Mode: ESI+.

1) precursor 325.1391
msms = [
    (70.0660, 100, "C4H8N+"),
    (181.0978, 77, "C9H13N2O2+ loss of C6H8O4"),
    (72.0816, 50, "C4H10N+"),
    (229.1557, 49),
    (209.0929, 45, "C10H13N2O3+ loss of C5H8O3"),
    (118.0869, 36, "C5H12NO2+"),
    (114.0920, 27, "C6H12NO+"),
    (325.1427, 25, "precursor"),
    (183.1500, 17),
    (259.1446, 11),
    (84.0452, 9, "C4H6NO+"),
    (215.1398, 9),
    (126.0556, 8, "C6H8NO2+ loss of C9H13NO4"),
    (86.0972, 8, "C5H12N+"),
    (116.0712, 7, "C5H10NO2+"),
    (279.1372, 7),
    (138.0554, 6, "C7H8NO2+ loss of C8H13NO4"),
    (282.1364, 6),
    (211.1452, 6, "C11H19N2O2+ loss of C4H2O4"),
    (96.0452, 6, "C5H6NO+"),
    (195.1137, 6, "C10H15N2O2+ loss of C5H6O4"),
    (281.1516, 5, "C14H21N2O4+ loss of CO2"),
    (307.1356, 4),
    (289.1576, 4),
    (254.1010, 4),
    (110.0720, 4),
    (194.0453, 4, "C9H8NO4+ loss of C6H13NO2"),
    (307.1680, 4)
]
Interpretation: Ion formula probably C15H21N2O6+. Possibly formed in the source. RT = 7.0 min

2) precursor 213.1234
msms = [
    (213.1239, 100, "precursor"),
    (177.1028, 45, "C10H13N2O+ loss of 2 H2O"),
    (195.1133, 38, "C10H15N2O2+ loss of H2O"),
    (135.0921, 23, "C8H11N2+ loss of C2H6O3"),
    (195.0560, 12),
    (70.0659, 10, "C4H8N+ loss of C6H9NO3"),
    (149.1078, 8, "C9H13N2+ loss of CH2O2 + H2O"),
    (86.0972, 5, "C5H12N+ loss of C5H5NO3"),
    (72.0816, 4, "C4H10N+ loss of C6H7NO3"),
    (165.1028, 4, "C9H13N2O+ loss of CH4O2"),
    (151.0869, 3, "C8H11N2O+ loss of C2H6O2"),
    (116.0713, 3, "C5H10NO2+ loss of C5H7NO"),
    (123.0922, 2, "C7H11N2+ loss of C3H6O3"),
    (147.0920, 2, "C9H11N2+ loss of CH6O3"),
    (61.0292, 2, "C2H5O2+ loss of C8H12N2O"),
    (178.1062, 2),
    (159.0920, 1),
    (196.1165, 1),
    (185.1649, 1),
    (196.0593, 1),
    (168.1024, 1)
]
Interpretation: The ion is C10H17N2O3+. Likely class: Diazines. RT = 7.0 min

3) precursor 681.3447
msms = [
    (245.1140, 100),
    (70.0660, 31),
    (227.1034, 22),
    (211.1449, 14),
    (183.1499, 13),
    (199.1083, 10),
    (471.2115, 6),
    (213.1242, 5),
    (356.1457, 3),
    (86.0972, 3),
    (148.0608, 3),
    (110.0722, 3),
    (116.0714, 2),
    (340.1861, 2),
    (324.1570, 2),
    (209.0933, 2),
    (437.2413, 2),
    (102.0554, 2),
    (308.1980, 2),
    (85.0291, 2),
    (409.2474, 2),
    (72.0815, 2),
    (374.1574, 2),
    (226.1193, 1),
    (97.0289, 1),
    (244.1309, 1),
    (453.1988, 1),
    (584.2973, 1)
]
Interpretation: No annotation. RT = 7.0 min

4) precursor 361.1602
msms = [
    (199.0876, 100, "C12H11N2O+ loss of C3H14O7"),
    (267.1348, 85, "C13H19N2O4+ loss of C2H6O4"),
    (86.0972, 64, "C5H12N+"),
    (174.0767, 44, "C7H12NO4+ loss of C8H13NO4"),
    (70.0660, 42, "C4H8N+"),
    (138.0556, 28, "C7H8NO2+"),
    (315.1566, 27, "C14H23N2O6+ loss of CH2O2"),
    (81.0343, 27, "C5H5O+"),
    (144.1025, 22, "C7H14NO2+"),
    (72.0816, 19, "C4H10N+"),
    (343.1277, 19, "C15H21NO8+•"),
    (171.1132, 19, "C8H15N2O2+ loss of C7H10O6"),
    (221.1290, 16, "C12H17N2O2+ loss of C3H8O6"),
    (344.1111, 16),
    (230.0654, 15),
    (302.1035, 13),
    (132.1026, 12, "C6H14NO2+"),
    (181.0765, 12, "C12H9N2+ loss of C3H16O8"),
    (202.0718, 12, "C8H12NO5+ loss of C7H13NO3"),
    (97.0292, 12, "C5H5O2+"),
    (156.0653, 11, "C7H10NO3+"),
    (199.1084, 11, "C9H15N2O3+ loss of C6H10O5"),
    (145.1064, 11),
    (230.1402, 10, "C11H20NO4+ loss of C4H5NO4"),
    (120.0814, 10, "C8H10N+"),
    (110.0718, 9),
    (85.0294, 9, "C4H5O2+"),
    (116.0713, 9, "C5H10NO2+")
]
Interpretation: Level 4: C15H24N2O8 | [M+H]+. RT = 7.0 min

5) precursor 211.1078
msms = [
    (211.1092, 100, "precursor"),
    (165.1027, 52, "C9H13N2O+ loss of CH2O2"),
    (70.0659, 17, "C4H8N+ loss of C6H7NO3"),
    (123.0922, 14, "C7H11N2+ loss of C3H4O3"),
    (111.0922, 13, "C6H11N2+ loss of C4H4O3"),
    (127.1235, 9, "C7H15N2+ loss of C3O3"),
    (151.0857, 8),
    (194.0817, 8, "C10H12NO3+ loss of NH3"),
    (183.1133, 8, "C9H15N2O2+ loss of CO"),
    (193.0979, 8, "C10H13N2O2+ loss of H2O"),
    (86.0972, 7, "C5H12N+ loss of C5H3NO3"),
    (183.1499, 5),
    (155.1184, 5, "C8H15N2O+ loss of C2O2"),
    (84.0816, 4, "C5H10N+ loss of C5H5NO3"),
    (175.0871, 4, "C10H11N2O+ loss of 2 H2O"),
    (141.1024, 3, "C7H13N2O+ loss of C3H2O2"),
    (169.0975, 3, "C8H13N2O2+ loss of C2H2O"),
    (147.0922, 3, "C9H11N2+ loss of CH2O2 + H2O"),
    (166.0870, 3, "C9H12NO2+ loss of CH3NO"),
    (122.0842, 2),
    (124.0403, 2, "C6H6NO2+ loss of C4H9NO"),
    (98.0606, 2, "C5H8NO+ loss of C5H7NO2"),
    (133.0765, 2),
    (152.0707, 2),
    (56.0503, 2),
    (183.0818, 2),
    (149.1084, 2),
    (58.0660, 2)
]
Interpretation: The ion is C10H15N2O3+. RT = 7.1 min

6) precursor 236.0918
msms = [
    (194.0818, 100, "C10H12NO3+ loss of C2H2O"),
    (108.0451, 60, "C6H6NO+ loss of C6H8O3"),
    (182.0455, 46, "C8H8NO4+ loss of C4H6"),
    (236.0926, 46, "precursor"),
    (166.0868, 39, "C9H12NO2+ loss of C3H2O2"),
    (176.0713, 24, "C10H10NO2+ loss of C2H4O2"),
    (120.0813, 21, "C8H10N+ loss of C4H4O4"),
    (190.1234, 14),
    (154.0504, 12, "C7H8NO3+ loss of C5H6O"),
    (177.1030, 10),
    (195.1135, 8),
    (218.0814, 6, "C12H12NO3+ loss of H2O"),
    (190.0880, 6, "C11H12NO2+ loss of CH2O2"),
    (96.0452, 6, "C5H6NO+ loss of C7H8O3"),
    (130.0505, 6, "C5H8NO3+ loss of C7H6O"),
    (164.0349, 6, "C8H6NO3+ loss of C4H8O"),
    (142.0505, 5, "C6H8NO3+ loss of C6H6O"),
    (114.0556, 4, "C5H8NO2+ loss of C7H6O2"),
    (70.0661, 4),
    (208.0975, 4),
    (194.1173, 4),
    (195.0855, 3),
    (208.1169, 3),
    (99.0813, 2),
    (84.0453, 2),
    (182.0813, 2),
    (121.0850, 2),
    (147.0921, 2)
]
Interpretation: The ion is C12H14NO4+. RT = 7.1 min

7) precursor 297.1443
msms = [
    (297.1450, 100, "precursor"),
    (154.0868, 68, "C8H12NO2+ loss of C6H9NO3"),
    (112.0400, 20, "C5H6NO2+ loss of C9H15NO3"),
    (96.0451, 15, "C5H6NO+"),
    (251.1397, 10, "C13H19N2O3+ loss of CH2O2"),
    (116.0712, 8, "C5H10NO2+ loss of C9H11NO3"),
    (90.0558, 7, "C3H8NO2+"),
    (279.1357, 7, "C14H19N2O4+ loss of H2O"),
    (136.0398, 7, "C7H6NO2+ loss of C7H15NO3"),
    (70.0659, 6, "C4H8N+"),
    (233.1294, 5, "C13H17N2O2+ loss of CH2O2 + H2O"),
    (97.0485, 5),
    (86.0973, 4, "C5H12N+"),
    (237.1236, 4, "C12H17N2O3+ loss of C2H4O2"),
    (261.1243, 4, "C14H17N2O3+ loss of 2 H2O"),
    (69.0708, 4, "C5H9+"),
    (88.0402, 3, "C3H6NO2+"),
    (138.0556, 3, "C7H8NO2+ loss of C7H13NO3"),
    (72.0816, 2),
    (165.1030, 2),
    (126.0553, 2),
    (136.0759, 2),
    (134.0968, 2),
    (177.1031, 2),
    (126.0915, 2),
    (210.1133, 2),
    (110.0718, 1),
    (211.1083, 1)
]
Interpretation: The ion is C14H21N2O5+. RT = 7.1 min

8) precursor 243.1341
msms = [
    (197.1289, 100, "C10H17N2O2+ loss of CH2O2"),
    (86.0972, 60, "C5H12N+ loss of C6H7NO4"),
    (129.0664, 33, "C5H9N2O2+ loss of C6H10O2"),
    (84.0452, 19, "C4H6NO+ loss of C7H13NO3"),
    (225.1243, 18, "C11H17N2O3+ loss of H2O"),
    (98.0607, 15, "C5H8NO+ loss of C6H11NO3"),
    (126.0555, 13, "C6H8NO2+ loss of C5H11NO2"),
    (169.1340, 5, "C9H17N2O+ loss of C2H2O3"),
    (81.0342, 5, "C5H5O+ loss of C6H14N2O3"),
    (144.1024, 5, "C7H14NO2+ loss of C4H5NO2"),
    (198.1322, 4),
    (69.0707, 4, "C5H9+ loss of C6H10N2O4"),
    (70.0659, 4, "C4H8N+ loss of C7H11NO4"),
    (111.0923, 4, "C6H11N2+ loss of C5H8O4"),
    (130.0867, 3),
    (72.0816, 3),
    (61.0344, 2),
    (149.0601, 2),
    (133.0321, 2),
    (102.0555, 2),
    (141.0664, 2),
    (146.0847, 2),
    (132.1022, 1),
    (215.1402, 1),
    (84.0816, 1),
    (87.1004, 1),
    (98.0971, 1),
    (114.0919, 1)
]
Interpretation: The ion is C11H19N2O4+. Likely class: Carboxylic acids and derivatives. Possibly formed in the source. RT = 7.1 min

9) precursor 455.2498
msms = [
    (227.1032, 100, "C10H15N2O4+"),
    (70.0660, 78, "C4H8N+"),
    (229.1556, 41, "C11H21N2O3+"),
    (275.1401, 34, "C15H19N2O3+ loss of C6H16N2O4"),
    (116.0713, 34, "C5H10NO2+"),
    (86.0972, 32, "C5H12N+"),
    (199.1081, 26, "C9H15N2O3+"),
    (72.0817, 13, "C4H10N+"),
    (293.1514, 12, "C15H21N2O4+ loss of C6H14N2O3"),
    (340.1868, 12),
    (213.1246, 11, "C10H17N2O3+"),
    (110.0716, 10, "C5H8N3+"),
    (437.2148, 10),
    (226.1197, 8, "C10H16N3O3+"),
    (144.1023, 8, "C7H14NO2+"),
    (84.0450, 6, "C4H6NO+"),
    (209.0928, 6, "C10H13N2O3+"),
    (281.1497, 5),
    (296.1684, 5),
    (183.1496, 5, "C10H19N2O+"),
    (312.1349, 5),
    (84.0813, 5, "C5H10N+"),
    (102.0555, 5, "C4H8NO2+"),
    (215.1397, 5, "C10H19N2O3+"),
    (183.0920, 5, "C12H11N2+"),
    (81.0341, 4, "C5H5O+"),
    (419.1610, 4),
    (156.0771, 4, "C6H10N3O2+")
]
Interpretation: Ion C21H35N4O7+, likely [M+H]+ of C21H34N4O7; structure open. Likely class: Polypeptides. RT = 7.1 min

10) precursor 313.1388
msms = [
    (197.1291, 100, "C10H17N2O2+ loss of C4H4O4"),
    (90.0557, 46, "C3H8NO2+"),
    (86.0972, 37, "C5H12N+"),
    (295.1301, 19, "C14H19N2O5+ loss of H2O"),
    (186.0769, 18, "C8H12NO4+ loss of C6H9NO2"),
    (129.0664, 17, "C5H9N2O2+ loss of C9H12O4"),
    (70.0660, 16, "C4H8N+"),
    (168.0660, 16, "C8H10NO3+ loss of C6H11NO3"),
    (72.0817, 11, "C4H10N+"),
    (285.1028, 11),
    (195.1135, 11, "C10H15N2O2+ loss of C4H6O4"),
    (151.0872, 11, "C8H11N2O+ loss of C6H10O5"),
    (84.0452, 10, "C4H6NO+"),
    (193.0981, 9, "C10H13N2O2+ loss of C4H8O4"),
    (177.1032, 9, "C10H13N2O+ loss of C4H8O5"),
    (303.1144, 8),
    (211.1090, 8, "C10H15N2O3+ loss of C4H6O3"),
    (151.0396, 8, "C8H7O3+ loss of C6H14N2O3"),
    (267.1356, 7, "C13H19N2O4+ loss of CH2O2"),
    (235.1113, 7),
    (116.0709, 6, "C5H10NO2+ loss of C9H11NO4"),
    (253.1179, 6),
    (165.1034, 5, "C9H13N2O+ loss of C5H8O5"),
    (295.1670, 5),
    (84.0815, 5, "C5H10N+"),
    (81.0342, 5, "C5H5O+"),
    (295.0879, 5),
    (225.1234, 5)
]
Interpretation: Ion formula probably C14H21N2O6+. RT = 7.1 min

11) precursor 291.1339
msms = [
    (291.1355, 100, "precursor"),
    (214.0870, 46, "C13H12NO2+ loss of C2H7NO2"),
    (256.0974, 25, "C15H14NO3+ loss of H2O + NH3"),
    (158.0606, 20, "C10H8NO+ loss of C5H11NO3"),
    (274.1077, 14, "C15H16NO4+ loss of NH3"),
    (124.0398, 8, "C6H6NO2+ loss of C9H13NO2"),
    (238.0871, 6, "C15H12NO2+ loss of 2 H2O + NH3"),
    (273.1249, 6, "C15H17N2O3+ loss of H2O"),
    (203.1188, 6, "C12H15N2O+ loss of C3H4O3"),
    (151.0759, 5, "C9H11O2+ loss of C6H8N2O2"),
    (244.0974, 5, "C14H14NO3+ loss of CH5NO"),
    (196.0766, 5, "C13H10NO+ loss of C2H9NO3"),
    (232.0977, 4, "C13H14NO3+ loss of C2H5NO"),
    (81.0342, 4, "C5H5O+"),
    (245.1293, 4, "C14H17N2O2+ loss of CH2O2"),
    (206.0816, 3, "C11H12NO3+ loss of C4H7NO"),
    (172.0762, 3, "C11H10NO+ loss of C4H9NO3"),
    (246.1134, 3, "C14H16NO3+ loss of CH3NO"),
    (205.0954, 3),
    (228.1017, 3),
    (186.0920, 3, "C12H12NO+ loss of C3H7NO3"),
    (202.0870, 3, "C12H12NO2+ loss of C3H7NO2"),
    (70.0658, 3, "C4H8N+"),
    (86.0972, 3, "C5H12N+"),
    (132.0663, 3, "C5H10NO3+ loss of C10H9NO"),
    (135.0923, 2, "C8H11N2+ loss of C7H8O4"),
    (210.0927, 2, "C14H12NO+ loss of CH7NO3"),
    (177.0550, 2, "C10H9O3+ loss of C5H10N2O")
]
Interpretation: The ion is C15H19N2O4+. RT = 7.1 min

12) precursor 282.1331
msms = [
    (282.1347, 100, "precursor"),
    (144.1026, 23, "C7H14NO2+ loss of C7H6O3"),
    (264.1242, 17, "C14H18NO4+ loss of H2O"),
    (153.0551, 17, "C8H9O3+ loss of C6H11NO2"),
    (97.0768, 14),
    (124.0397, 13, "C6H6NO2+ loss of C8H14O3"),
    (86.0972, 12, "C5H12N+ loss of C9H8O5"),
    (237.1242, 11),
    (195.0770, 10),
    (70.0659, 9, "C4H8N+"),
    (246.1857, 8),
    (236.0925, 8, "C12H14NO4+ loss of C2H6O"),
    (72.0815, 7, "C4H10N+"),
    (264.0876, 6),
    (255.1357, 6),
    (154.0506, 6, "C7H8NO3+ loss of C7H12O2"),
    (168.0658, 6, "C8H10NO3+ loss of C6H10O2"),
    (222.1125, 6),
    (81.0340, 5, "C5H5O+"),
    (121.0289, 5, "C7H5O2+ loss of C7H15NO3"),
    (84.0450, 5, "C4H6NO+ loss of C10H14O4"),
    (264.1602, 5),
    (88.0400, 5, "C3H6NO2+ loss of C11H14O3"),
    (265.1207, 4),
    (194.0811, 4, "C10H12NO3+ loss of C4H8O2"),
    (209.1288, 4),
    (96.0448, 4, "C5H6NO+ loss of C9H14O4"),
    (218.1294, 4)
]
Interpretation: The ion is C14H20NO5+. RT = 7.2 min

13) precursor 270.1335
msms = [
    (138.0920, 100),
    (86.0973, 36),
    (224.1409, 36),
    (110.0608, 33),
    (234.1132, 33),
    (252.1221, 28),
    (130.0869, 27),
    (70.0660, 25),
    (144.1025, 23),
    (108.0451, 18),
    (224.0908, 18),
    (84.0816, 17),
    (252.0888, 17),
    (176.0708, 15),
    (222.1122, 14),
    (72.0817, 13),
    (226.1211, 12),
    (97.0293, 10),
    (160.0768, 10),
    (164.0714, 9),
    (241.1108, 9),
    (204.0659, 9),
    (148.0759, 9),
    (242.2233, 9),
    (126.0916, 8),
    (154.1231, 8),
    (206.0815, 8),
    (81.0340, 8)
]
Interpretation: Not annotated. RT = 7.2 min

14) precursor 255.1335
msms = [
    (177.1029, 100, "C10H13N2O+ loss of C2H6O3"),
    (237.1241, 71, "C12H17N2O3+ loss of H2O"),
    (195.1133, 55, "C10H15N2O2+ loss of C2H4O2"),
    (255.1347, 32, "precursor"),
    (135.0922, 12, "C8H11N2+ loss of C4H8O4"),
    (213.1241, 12, "C10H17N2O3+ loss of C2H2O"),
    (149.1078, 11, "C9H13N2+ loss of C3H6O4"),
    (159.0923, 8, "C10H11N2+ loss of C2H8O4"),
    (165.1030, 7, "C9H13N2O+ loss of C3H6O3"),
    (147.0921, 5, "C9H11N2+ loss of C3H8O4"),
    (151.0868, 4),
    (178.1074, 1),
    (238.1280, 1)
]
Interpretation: The ion is C12H19N2O4+. RT = 7.2 min

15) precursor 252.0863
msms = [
    (252.0880, 100, "precursor"),
    (138.0919, 82, "C8H12NO+ loss of C4H2O4"),
    (156.0659, 75, "C7H10NO3+ loss of C5H4O2"),
    (123.0447, 63, "C7H7O2+ loss of C5H7NO3"),
    (206.0824, 59, "C11H12NO3+ loss of CH2O2"),
    (163.0873, 57),
    (206.1684, 56),
    (86.0972, 54),
    (234.1133, 51),
    (234.0771, 41, "C12H12NO4+ loss of H2O"),
    (128.0712, 36, "C6H10NO2+ loss of C6H4O3"),
    (125.0602, 31, "C7H9O2+ loss of C5H5NO3"),
    (70.0660, 30, "C4H8N+ loss of C8H6O5"),
    (234.1483, 30),
    (184.0614, 24, "C8H10NO4+ loss of C4H4O"),
    (130.0503, 23, "C5H8NO3+ loss of C7H6O2"),
    (178.0868, 22, "C10H12NO2+ loss of C2H2O3"),
    (192.1017, 21),
    (164.1200, 20),
    (208.1337, 20),
    (142.0503, 20, "C6H8NO3+ loss of C6H6O2"),
    (154.0874, 19, "C8H12NO2+ loss of C4H2O3"),
    (124.0400, 19, "C6H6NO2+ loss of C6H8O3"),
    (165.0551, 17, "C9H9O3+ loss of C3H5NO2"),
    (192.0655, 16, "C10H10NO3+ loss of C2H4O2"),
    (206.1180, 16),
    (164.0714, 15, "C9H10NO2+ loss of C3H4O3"),
    (121.0652, 15, "C8H9O+ loss of C4H5NO4")
]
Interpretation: The ion is C12H14NO5+. RT = 7.3 min

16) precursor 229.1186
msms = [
    (70.0659, 100, "C4H8N+ loss of C6H9NO4"),
    (211.0766, 18),
    (86.0972, 5, "C5H12N+ loss of C5H5NO4"),
    (227.0822, 5),
    (209.0716, 3),
    (151.0871, 3),
    (155.1183, 3),
    (181.0977, 2),
    (193.0978, 2),
    (116.0712, 2),
    (183.1496, 2),
    (183.1133, 1),
    (72.0816, 1),
    (70.0345, 1),
    (98.0970, 1)
]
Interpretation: Ion C10H17N2O4+, likely [M+H]+ of C10H16N2O4; structure open. Likely class: Carboxylic acids and derivatives. RT = 7.3 min

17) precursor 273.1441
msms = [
    (163.0870, 100, "C9H11N2O+ loss of C3H10O4"),
    (111.0446, 71, "C6H7O2+ loss of C6H14N2O3"),
    (86.0971, 25, "C5H12N+ loss of C7H9NO5"),
    (155.1182, 24, "C8H15N2O+ loss of C4H6O4"),
    (227.1397, 24, "C11H19N2O3+ loss of CH2O2"),
    (183.1133, 17, "C9H15N2O2+ loss of C3H6O3"),
    (255.1100, 13),
    (229.1186, 12, "C10H17N2O4+ loss of C2H4O"),
    (256.0959, 11),
    (83.0498, 10, "C5H7O+ loss of C7H14N2O4"),
    (228.1240, 10, "C11H18NO4+ loss of CH3NO"),
    (201.1239, 9, "C9H17N2O3+ loss of C3H4O2"),
    (81.0342, 8, "C5H5O+ loss of C7H16N2O4"),
    (211.1088, 7, "C10H15N2O3+ loss of C2H6O2"),
    (209.1288, 7, "C11H17N2O2+ loss of CH2O2 + H2O"),
    (181.1342, 6, "C10H17N2O+ loss of C2H4O4"),
    (126.0554, 6, "C6H8NO2+ loss of C6H13NO3"),
    (131.0495, 6, "C9H7O+ loss of C3H14N2O4"),
    (152.1071, 6, "C9H14NO+ loss of C3H7NO4"),
    (245.1064, 5),
    (70.0659, 5, "C4H8N+"),
    (144.1025, 5, "C7H14NO2+ loss of C5H7NO3"),
    (255.1363, 5),
    (130.0869, 4, "C6H12NO2+ loss of C6H9NO3"),
    (197.1286, 4, "C10H17N2O2+ loss of C2H4O3"),
    (132.0662, 4),
    (98.0970, 4),
    (227.1171, 4)
]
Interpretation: The ion is C12H21N2O5+. RT = 7.3 min

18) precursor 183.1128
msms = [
    (183.1133, 100, "precursor"),
    (165.1027, 66, "C9H13N2O+ loss of H2O"),
    (135.0921, 11, "C8H11N2+ loss of CH4O2"),
    (123.0922, 10, "C7H11N2+ loss of C2H4O2"),
    (139.0871, 3, "C7H11N2O+ loss of C2H4O"),
    (121.0764, 1),
    (70.0659, 1),
    (113.9643, 1),
    (166.1068, 1),
    (147.0916, 1),
    (141.9588, 1)
]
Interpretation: The ion is C9H15N2O2+. RT = 7.3 min

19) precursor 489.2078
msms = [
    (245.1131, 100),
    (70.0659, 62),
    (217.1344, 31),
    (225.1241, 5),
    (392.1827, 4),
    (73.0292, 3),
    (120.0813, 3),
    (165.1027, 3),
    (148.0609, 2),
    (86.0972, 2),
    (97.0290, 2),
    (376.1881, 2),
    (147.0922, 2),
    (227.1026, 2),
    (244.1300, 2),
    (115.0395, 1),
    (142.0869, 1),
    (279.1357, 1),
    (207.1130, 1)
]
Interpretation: Not annotated. RT = 7.3 min

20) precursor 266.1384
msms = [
    (266.1394, 100, "precursor"),
    (203.1068, 21, "C13H15O2+ loss of CH5NO2"),
    (220.1339, 20, "C13H18NO2+ loss of CH2O2"),
    (70.0659, 17, "C4H8N+ loss of C10H12O4"),
    (180.1026, 14, "C10H14NO2+ loss of C4H6O2"),
    (135.0918, 12),
    (87.0449, 9, "C4H7O2+ loss of C10H13NO2"),
    (248.0925, 8),
    (178.0865, 8, "C10H12NO2+ loss of C4H8O2"),
    (86.0973, 8, "C5H12N+ loss of C9H8O4"),
    (248.1273, 7),
    (142.0872, 7, "C7H12NO2+ loss of C7H8O2"),
    (137.0602, 6, "C8H9O2+ loss of C6H11NO2"),
    (249.1219, 6),
    (220.0972, 6, "C12H14NO3+ loss of C2H6O"),
    (120.0809, 5, "C8H10N+ loss of C6H10O4"),
    (207.1160, 5),
    (189.1036, 5),
    (72.0815, 5, "C4H10N+ loss of C10H10O4"),
    (164.0703, 5),
    (163.0747, 4),
    (221.1301, 4),
    (193.0500, 4, "C10H9O4+ loss of C4H11N"),
    (206.1183, 4, "C12H16NO2+ loss of C2H4O2"),
    (206.0816, 4, "C11H12NO3+ loss of C3H8O"),
    (128.0711, 4, "C6H10NO2+ loss of C8H10O2"),
    (98.0603, 3, "C5H8NO+ loss of C9H12O3"),
    (230.0819, 3)
]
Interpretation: The ion is C14H20NO4+. RT = 7.3 min

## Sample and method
Source given for the study: cereal vinegar sediment (food)
MS platform: Q Exactive HF-X
Study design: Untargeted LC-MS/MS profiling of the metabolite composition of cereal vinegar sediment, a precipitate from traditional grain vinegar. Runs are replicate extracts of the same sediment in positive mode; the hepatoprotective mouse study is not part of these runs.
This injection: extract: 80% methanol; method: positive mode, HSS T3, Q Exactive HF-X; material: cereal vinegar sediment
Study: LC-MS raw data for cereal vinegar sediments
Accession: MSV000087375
